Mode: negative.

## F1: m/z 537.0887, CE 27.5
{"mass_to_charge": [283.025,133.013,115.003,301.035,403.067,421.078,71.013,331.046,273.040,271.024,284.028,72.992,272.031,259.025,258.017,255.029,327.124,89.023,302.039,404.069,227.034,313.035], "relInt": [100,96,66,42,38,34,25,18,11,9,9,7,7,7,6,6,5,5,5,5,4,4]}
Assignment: Ion formula C23H21O15-; adduct and structure open.
Peak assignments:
- m/z 227.034 C13H7O4-
- m/z 259.025 C13H7O6-
- m/z 301.035 C15H9O7-
- m/z 327.124 C19H19O5-
- m/z 331.046 C16H11O8-
- m/z 403.067 C19H15O10-
- m/z 421.078 C19H17O11-

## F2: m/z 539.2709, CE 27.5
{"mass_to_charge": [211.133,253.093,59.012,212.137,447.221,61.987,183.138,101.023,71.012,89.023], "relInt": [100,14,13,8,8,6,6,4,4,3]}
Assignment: Ion formula C24H43O13-; adduct and structure open.
Peak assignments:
- m/z 211.133 C12H19O3-
- m/z 253.093 C9H17O8-

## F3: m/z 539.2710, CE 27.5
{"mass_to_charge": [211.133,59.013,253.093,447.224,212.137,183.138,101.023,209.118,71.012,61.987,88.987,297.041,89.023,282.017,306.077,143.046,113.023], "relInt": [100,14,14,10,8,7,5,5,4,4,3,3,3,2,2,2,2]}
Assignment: Ion formula C24H43O13-; adduct and structure open.
Peak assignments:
- m/z 183.138 C11H19O2-
- m/z 209.118 C12H17O3-
- m/z 211.133 C12H19O3-
- m/z 253.093 C9H17O8-
- m/z 447.224 C21H35O10- loss of C3H8O3

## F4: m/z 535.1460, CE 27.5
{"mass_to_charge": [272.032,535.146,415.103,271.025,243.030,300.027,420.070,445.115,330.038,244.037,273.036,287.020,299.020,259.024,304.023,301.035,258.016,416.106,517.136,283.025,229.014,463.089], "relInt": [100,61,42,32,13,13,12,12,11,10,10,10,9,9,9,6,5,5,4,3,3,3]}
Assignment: Ion C25H27O13-, likely [M-H]- of C25H28O13; structure open. Likely class: Benzopyrans.
Peak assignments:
- m/z 243.030 C13H7O5-
- m/z 244.037 C13H8O5-•
- m/z 259.024 C13H7O6-
- m/z 272.032 C14H8O6-•
- m/z 300.027 C15H8O7-•
- m/z 301.035 C15H9O7-
- m/z 330.038 C16H10O8-•
- m/z 415.103 C21H19O9-
- m/z 420.070 C19H16O11-•
- m/z 445.115 C22H21O10- loss of C3H6O3
- m/z 535.146 C25H27O13- (precursor)

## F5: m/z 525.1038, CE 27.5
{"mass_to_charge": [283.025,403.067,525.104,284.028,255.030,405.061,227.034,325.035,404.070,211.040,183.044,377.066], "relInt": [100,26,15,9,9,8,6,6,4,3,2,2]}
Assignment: Ion C26H21O12-, likely [M-H]- of C26H22O12; structure open.
Candidates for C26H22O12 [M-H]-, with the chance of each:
- O=C(OC1C(c2c(O)cc3oc4cc(O)c(O)cc4c(=O)c3c2O)OC(CO)C(O)C1O)c1ccccc1 0.44
- O=C(Oc1cc2oc3cc(O)c(O)cc3c(=O)c2c(O)c1C1OC(CO)C(O)C(O)C1O)c1ccccc1 0.03
- other 0.53
Peak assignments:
- m/z 227.034 C13H7O4-
- m/z 325.035 C17H9O7-
- m/z 403.067 C19H15O10-
- m/z 405.061 C22H13O8-
- m/z 525.104 C26H21O12- (precursor)

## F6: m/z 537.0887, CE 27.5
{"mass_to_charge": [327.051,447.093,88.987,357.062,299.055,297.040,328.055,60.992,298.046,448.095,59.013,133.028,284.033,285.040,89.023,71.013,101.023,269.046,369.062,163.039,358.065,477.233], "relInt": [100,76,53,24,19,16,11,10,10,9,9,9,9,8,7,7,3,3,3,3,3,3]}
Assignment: Ion formula C23H21O15-; adduct and structure open.
Peak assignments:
- m/z 285.040 C15H9O6-
- m/z 327.051 C17H11O7-
- m/z 357.062 C18H13O8-
- m/z 447.093 C21H19O11- loss of C2H2O4

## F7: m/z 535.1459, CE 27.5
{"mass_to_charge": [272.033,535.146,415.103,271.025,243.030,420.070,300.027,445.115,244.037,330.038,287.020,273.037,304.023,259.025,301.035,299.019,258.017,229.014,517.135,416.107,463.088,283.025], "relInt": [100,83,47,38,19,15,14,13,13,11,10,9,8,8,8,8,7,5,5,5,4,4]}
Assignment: Ion C25H27O13-, likely [M-H]- of C25H28O13; structure open. Likely class: Benzopyrans.
Peak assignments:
- m/z 243.030 C13H7O5-
- m/z 244.037 C13H8O5-•
- m/z 259.025 C13H7O6-
- m/z 272.033 C14H8O6-•
- m/z 300.027 C15H8O7-•
- m/z 330.038 C16H10O8-•
- m/z 415.103 C21H19O9-
- m/z 420.070 C19H16O11-•
- m/z 445.115 C22H21O10- loss of C3H6O3
- m/z 463.088 C21H19O12- loss of C4H8O
- m/z 517.135 C25H25O12- loss of H2O
- m/z 535.146 C25H27O13- (precursor)

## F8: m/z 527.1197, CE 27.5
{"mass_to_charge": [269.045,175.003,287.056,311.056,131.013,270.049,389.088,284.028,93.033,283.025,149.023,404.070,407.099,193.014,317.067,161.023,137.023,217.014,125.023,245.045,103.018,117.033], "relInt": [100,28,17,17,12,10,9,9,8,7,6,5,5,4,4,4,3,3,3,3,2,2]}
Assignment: [M-H]-, C26H24O12, c1(C(=O)OC2C(c3c(O)cc(O)c(C(=O)c4ccc(O)cc4)c3O)OC(CO)C(O)C2O)ccc(O)cc1, 3-[2-O-(4-Hydroxybenzoyl)-beta-D-glucopyranosyl]-2,4,4',6-tetrahydroxybenzophenone [level 2]. Compound class: Organooxygen compounds.
Peak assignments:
- m/z 193.014 C9H5O5-
- m/z 245.045 C13H9O5-
- m/z 269.045 C15H9O5-
- m/z 287.056 C15H11O6-
- m/z 311.056 C17H11O6-
- m/z 317.067 C16H13O7-
- m/z 389.088 C19H17O9-
- m/z 407.099 C19H19O10-

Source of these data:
Organism listed for the study: Bombax ceiba
Acquired on: Q Exactive
Dataset: Reference metabolome of Bombax ceiba, several tissues, redundant spectra removed
